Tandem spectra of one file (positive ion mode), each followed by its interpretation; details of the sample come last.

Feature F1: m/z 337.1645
Very strong (>70%): 319.154 [C18H23O5+ loss of H2O],337.164 [C18H25O6+ precursor]. Strong (30-70%): 231.138 [C15H19O2+],245.154 [C16H21O2+ loss of C2H4O4],259.133 [C16H19O3+ loss of C2H6O3],273.148 [C17H21O3+ loss of CH2O2 + H2O],291.159 [C17H23O4+ loss of CH2O2],301.143 [C18H21O4+ loss of 2 H2O]. Medium (10-30%): 171.117 [C13H15+],213.127 [C15H17O+],217.122 [C14H17O2+],231.102 [C14H15O3+],245.117 [C15H17O3+ loss of C3H8O3],291.123 [C16H19O5+ loss of C2H6O].
Result: Ion C18H25O6+, likely [M+H]+ of C18H24O6; structure open. Confidence 0.95. Retention time: 373 s.

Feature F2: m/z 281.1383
Very strong (>70%): 235.133 [C14H19O3+ loss of CH2O2],263.128 [C15H19O4+ loss of H2O],281.138 [C15H21O5+ precursor]. Strong (30-70%): 133.101 [C10H13+],161.096 [C11H13O+],175.112 [C12H15O+],189.091 [C12H13O2+ loss of C3H8O3],189.127 [C13H17O+ loss of C2H4O4],203.107 [C13H15O2+ loss of C2H6O3],217.123 [C14H17O2+ loss of CH2O2 + H2O],221.117 [C13H17O3+ loss of C2H4O2],245.117 [C15H17O3+ loss of 2 H2O]. Medium (10-30%): 119.086 [C9H11+],221.082 [C12H13O4+ loss of C3H8O].
Result: Ion C15H21O5+, likely [M+H]+ of C15H20O5; structure open. Confidence 0.90. Retention time: 376 s.

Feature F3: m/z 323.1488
Very strong (>70%): 305.138 [C17H21O5+ loss of H2O],323.149 [C17H23O6+ precursor]. Strong (30-70%): 171.117 [C13H15+],175.112 [C12H15O+],203.107 [C13H15O2+],217.123 [C14H17O2+],231.138 [C15H19O2+ loss of C2H4O4],245.117 [C15H17O3+ loss of C2H6O3],259.133 [C16H19O3+ loss of CH2O2 + H2O],277.143 [C16H21O4+ loss of CH2O2],287.128 [C17H19O4+ loss of 2 H2O],305.174. Medium (10-30%): 199.112 [C14H15O+],287.164.
Result: Ion C17H23O6+, likely [M+H]+ of C17H22O6; structure open. Confidence 0.90. Retention time: 374 s.

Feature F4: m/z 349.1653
Very strong (>70%): 349.165 [C19H25O6+ precursor]. Strong (30-70%): 285.148 [C18H21O3+ loss of CH2O2 + H2O],303.159 [C18H23O4+ loss of CH2O2],331.154 [C19H23O5+ loss of H2O]. Medium (10-30%): 157.101 [C12H13+],171.117 [C13H15+],173.096 [C12H13O+],215.107 [C14H15O2+],225.128 [C16H17O+],243.138 [C16H19O2+],257.154 [C17H21O2+ loss of C2H4O4],271.133 [C17H19O3+ loss of C2H6O3],289.144 [C17H21O4+ loss of C2H4O2],313.143 [C19H21O4+ loss of 2 H2O].
Result: The ion is C19H25O6+. Confidence 1.00. Retention time: 370 s.

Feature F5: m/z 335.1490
Very strong (>70%): 335.148 [C18H23O6+ precursor]. Strong (30-70%): 229.122 [C15H17O2+],243.138 [C16H19O2+ loss of C2H4O4],271.133 [C17H19O3+ loss of CH2O2 + H2O],289.143 [C17H21O4+ loss of CH2O2],317.139 [C18H21O5+ loss of H2O],317.175. Medium (10-30%): 211.112 [C15H15O+],215.107 [C14H15O2+],257.117 [C16H17O3+ loss of C2H6O3],271.169,275.129 [C16H19O4+ loss of C2H4O2],299.127 [C18H19O4+ loss of 2 H2O],303.898.
Result: The ion is C18H23O6+. Confidence 1.00. Retention time: 374 s.

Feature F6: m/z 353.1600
Very strong (>70%): 353.159 [C18H25O7+ precursor]. Strong (30-70%): 173.096 [C12H13O+],187.112 [C13H15O+],215.107 [C14H15O2+],229.123 [C15H17O2+],233.118 [C14H17O3+],247.133 [C15H19O3+],257.117 [C16H17O3+ loss of C2H8O4],271.133 [C17H19O3+ loss of CH6O4],275.128 [C16H19O4+ loss of C2H6O3],289.143 [C17H21O4+ loss of CH2O2 + H2O],307.154 [C17H23O5+ loss of CH2O2],317.138 [C18H21O5+ loss of 2 H2O],335.149 [C18H23O6+ loss of H2O].
Result: Ion C18H25O7+, likely [M+H]+ of C18H24O7; structure open. Confidence 0.91. Retention time: 375 s.

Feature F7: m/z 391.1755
Very strong (>70%): 391.176 [C21H27O7+ precursor]. Strong (30-70%): 149.024 [C8H5O3+],327.160 [C20H23O4+ loss of CH2O2 + H2O],355.155 [C21H23O5+ loss of 2 H2O],373.165 [C21H25O6+ loss of H2O]. Medium (10-30%): 109.065 [C7H9O+],211.113 [C15H15O+],225.128 [C16H17O+],267.138 [C18H19O2+],281.154 [C19H21O2+],285.149 [C18H21O3+],299.165 [C19H23O3+ loss of C2H4O4],313.144 [C19H21O4+ loss of C2H6O3],345.171 [C20H25O5+ loss of CH2O2].
Result: The ion is C21H27O7+. Confidence 1.00. Retention time: 376 s.

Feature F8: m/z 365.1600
Very strong (>70%): 365.159 [C19H25O7+ precursor]. Strong (30-70%): 241.123 [C16H17O2+],259.133 [C16H19O3+],273.148 [C17H21O3+ loss of C2H4O4],287.128 [C17H19O4+ loss of C2H6O3],301.143 [C18H21O4+ loss of CH2O2 + H2O],319.154 [C18H23O5+ loss of CH2O2],329.138 [C19H21O5+ loss of 2 H2O],329.175,347.149 [C19H23O6+ loss of H2O],347.186. Medium (10-30%): 199.112 [C14H15O+],255.138 [C17H19O2+],305.138 [C17H21O5+ loss of C2H4O2].
Result: The ion is C19H25O7+. Confidence 1.00. Retention time: 378 s.

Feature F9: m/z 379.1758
Very strong (>70%): 379.176 [C20H27O7+ precursor]. Strong (30-70%): 255.138 [C17H19O2+],297.149 [C19H21O3+ loss of CH6O4],301.143 [C18H21O4+ loss of C2H6O3],315.159 [C19H23O4+ loss of CH2O2 + H2O],333.170 [C19H25O5+ loss of CH2O2],343.155 [C20H23O5+ loss of 2 H2O],361.166 [C20H25O6+ loss of H2O]. Medium (10-30%): 227.107 [C15H15O2+],241.123 [C16H17O2+],269.153 [C18H21O2+],273.149 [C17H21O3+],287.128 [C17H19O4+ loss of C3H8O3],287.164 [C18H23O3+ loss of C2H4O4].
Result: The ion is C20H27O7+. Confidence 1.00. Retention time: 372 s.

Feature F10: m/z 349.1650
Very strong (>70%): 331.154 [C19H23O5+ loss of H2O],349.165 [C19H25O6+ precursor]. Strong (30-70%): 257.154 [C17H21O2+ loss of C2H4O4],285.148 [C18H21O3+ loss of CH2O2 + H2O],303.159 [C18H23O4+ loss of CH2O2],313.143 [C19H21O4+ loss of 2 H2O]. Medium (10-30%): 157.101 [C12H13+],187.112 [C13H15O+],211.112 [C15H15O+],229.122 [C15H17O2+],239.143 [C17H19O+],243.138 [C16H19O2+],271.133 [C17H19O3+ loss of C2H6O3],289.143 [C17H21O4+ loss of C2H4O2].
Result: The ion is C19H25O6+. Confidence 1.00. Retention time: 377 s.

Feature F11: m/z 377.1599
Very strong (>70%): 377.160 [C20H25O7+ precursor]. Strong (30-70%): 117.055 [C5H9O3+],313.143 [C19H21O4+ loss of CH2O2 + H2O],331.154 [C19H23O5+ loss of CH2O2],359.150 [C20H23O6+ loss of H2O]. Medium (10-30%): 129.055 [C6H9O3+],167.143 [C11H19O+],239.165,253.123 [C17H17O2+],271.133 [C17H19O3+],285.149 [C18H21O3+ loss of C2H4O4],299.128 [C18H19O4+ loss of C2H6O3],341.139 [C20H21O5+ loss of 2 H2O],359.187.
Result: The ion is C20H25O7+. Confidence 1.00. Retention time: 372 s.

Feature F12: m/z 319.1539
Very strong (>70%): 319.154 [C18H23O5+ precursor]. Strong (30-70%): 255.139 [C17H19O2+ loss of CH2O2 + H2O],273.149 [C17H21O3+ loss of CH2O2],301.144 [C18H21O4+ loss of H2O]. Medium (10-30%): 136.076,150.055,157.102 [C12H13+],185.133 [C14H17+],213.128 [C15H17O+],227.143 [C16H19O+ loss of C2H4O4],241.123 [C16H17O2+ loss of C2H6O3],259.134 [C16H19O3+ loss of C2H4O2],273.113 [C16H17O4+ loss of C2H6O],301.180.
Result: The ion is C18H23O5+. Confidence 1.00. Retention time: 373 s.

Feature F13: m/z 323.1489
Very strong (>70%): 323.148 [C17H23O6+ precursor]. Strong (30-70%): 217.122 [C14H17O2+],231.138 [C15H19O2+ loss of C2H4O4],245.118 [C15H17O3+ loss of C2H6O3],259.133 [C16H19O3+ loss of CH2O2 + H2O],277.143 [C16H21O4+ loss of CH2O2],287.128 [C17H19O4+ loss of 2 H2O],305.138 [C17H21O5+ loss of H2O]. Medium (10-30%): 175.112 [C12H15O+],199.112 [C14H15O+],203.107 [C13H15O2+],213.127 [C15H17O+],263.128 [C15H19O4+ loss of C2H4O2],305.174.
Result: Ion C17H23O6+, likely [M+H]+ of C17H22O6; structure open. Confidence 0.83. Retention time: 369 s.
Chance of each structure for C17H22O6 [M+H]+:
COC1OC(=O)CC2C3(C)CCCC4(C)C(=O)OC(C43)C3OC132 (in silico), p=0.08
CC1CCC23C4C(=O)OC2(OC2OC(=O)C4C2(C)C3(C)C)C1O, p=0.04
Cochliospicin A, CCC1(C)C(=O)C2=C(C(=O)C13CC(O)C(=O)O3)C(C)C(C)OC2, p=0.03
none of these, p=0.85

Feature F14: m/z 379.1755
Very strong (>70%): 361.165 [C20H25O6+ loss of H2O],379.176 [C20H27O7+ precursor]. Strong (30-70%): 255.138 [C17H19O2+],297.148 [C19H21O3+ loss of CH6O4],301.143 [C18H21O4+ loss of C2H6O3],315.159 [C19H23O4+ loss of CH2O2 + H2O],333.170 [C19H25O5+ loss of CH2O2],343.155 [C20H23O5+ loss of 2 H2O]. Medium (10-30%): 227.107 [C15H15O2+],241.122 [C16H17O2+],259.132 [C16H19O3+],269.154 [C18H21O2+],273.148 [C17H21O3+],283.133 [C18H19O3+ loss of C2H8O4].
Result: The ion is C20H27O7+. Confidence 1.00. Retention time: 377 s.

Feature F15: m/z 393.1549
Very strong (>70%): 393.154 [C20H25O8+ precursor]. Strong (30-70%): 329.139 [C19H21O5+ loss of CH2O2 + H2O],347.150 [C19H23O6+ loss of CH2O2],375.145 [C20H23O7+ loss of H2O]. Medium (10-30%): 227.107 [C15H15O2+],241.122 [C16H17O2+],269.118 [C17H17O3+],283.133 [C18H19O3+],301.144 [C18H21O4+ loss of C2H4O4],315.122 [C18H19O5+ loss of C2H6O3],329.175,357.133 [C20H21O6+ loss of 2 H2O],357.171,375.183.
Result: The ion is C20H25O8+. Confidence 1.00. Retention time: 370 s.

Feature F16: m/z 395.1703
Very strong (>70%): 377.159 [C20H25O7+ loss of H2O],395.171 [C20H27O8+ precursor]. Strong (30-70%): 257.117 [C16H17O3+],271.133 [C17H19O3+],289.143 [C17H21O4+],299.127 [C18H19O4+ loss of C2H8O4],313.143 [C19H21O4+ loss of CH6O4],317.139 [C18H21O5+ loss of C2H6O3],331.154 [C19H23O5+ loss of CH2O2 + H2O],349.165 [C19H25O6+ loss of CH2O2],359.149 [C20H23O6+ loss of 2 H2O]. Medium (10-30%): 215.107 [C14H15O2+],229.122 [C15H17O2+],285.148 [C18H21O3+].
Result: Ion C20H27O8+, likely [M+H]+ of C20H26O8; structure open. Confidence 0.99. Retention time: 372 s.

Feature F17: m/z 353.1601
Very strong (>70%): 353.159 [C18H25O7+ precursor]. Strong (30-70%): 229.123 [C15H17O2+],257.117 [C16H17O3+ loss of C2H8O4],275.128 [C16H19O4+ loss of C2H6O3],289.143 [C17H21O4+ loss of CH2O2 + H2O],307.154 [C17H23O5+ loss of CH2O2],317.138 [C18H21O5+ loss of 2 H2O],335.149 [C18H23O6+ loss of H2O]. Medium (10-30%): 187.112 [C13H15O+],215.107 [C14H15O2+],243.138 [C16H19O2+],247.133 [C15H19O3+],271.133 [C17H19O3+ loss of CH6O4],293.138 [C16H21O5+ loss of C2H4O2].
Result: Ion C18H25O7+, likely [M+H]+ of C18H24O7; structure open. Confidence 0.83. Retention time: 368 s.

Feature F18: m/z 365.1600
Very strong (>70%): 365.160 [C19H25O7+ precursor]. Strong (30-70%): 241.123 [C16H17O2+],259.133 [C16H19O3+],287.128 [C17H19O4+ loss of C2H6O3],301.144 [C18H21O4+ loss of CH2O2 + H2O],319.154 [C18H23O5+ loss of CH2O2],329.138 [C19H21O5+ loss of 2 H2O],347.150 [C19H23O6+ loss of H2O]. Medium (10-30%): 213.128 [C15H17O+],227.107 [C15H15O2+],255.138 [C17H19O2+],273.149 [C17H21O3+ loss of C2H4O4],283.133 [C18H19O3+ loss of CH6O4],333.140.
Result: Ion C19H25O7+, likely [M+H]+ of C19H24O7; structure open. Confidence 0.90. Retention time: 372 s.

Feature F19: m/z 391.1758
Very strong (>70%): 391.176 [C21H27O7+ precursor]. Strong (30-70%): 149.024 [C8H5O3+],327.159 [C20H23O4+ loss of CH2O2 + H2O],373.166 [C21H25O6+ loss of H2O]. Medium (10-30%): 157.101 [C12H13+],267.138 [C18H19O2+],281.153 [C19H21O2+],285.148 [C18H21O3+],299.128 [C18H19O4+ loss of C3H8O3],299.164 [C19H23O3+ loss of C2H4O4],313.144 [C19H21O4+ loss of C2H6O3],345.170 [C20H25O5+ loss of CH2O2],355.155 [C21H23O5+ loss of 2 H2O],373.128.
Result: The ion is C21H27O7+. Confidence 1.00. Retention time: 370 s.

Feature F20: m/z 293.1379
Very strong (>70%): 101.060 [C5H9O2+]. Strong (30-70%): 293.138 [C16H21O5+ precursor]. Medium (10-30%): 159.117 [C12H15+],173.097 [C12H13O+],187.112 [C13H15O+],201.091 [C13H13O2+ loss of C3H8O3],201.127 [C14H17O+ loss of C2H4O4],205.122 [C13H17O2+ loss of C3H4O3],215.107 [C14H15O2+ loss of C2H6O3],229.122 [C15H17O2+ loss of CH2O2 + H2O],233.116,247.133 [C15H19O3+ loss of CH2O2],275.128 [C16H19O4+ loss of H2O],275.164.
Result: The ion is C16H21O5+. Confidence 0.99. Retention time: 367 s.

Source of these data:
Source given for the study: environmental samples
Instrument: Q-Exactive
Preparation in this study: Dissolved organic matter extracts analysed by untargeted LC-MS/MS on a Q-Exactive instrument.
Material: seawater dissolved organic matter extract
Method: Q-Exactive LC-MS/MS
Project: DOM Scripps Pier - 02162016
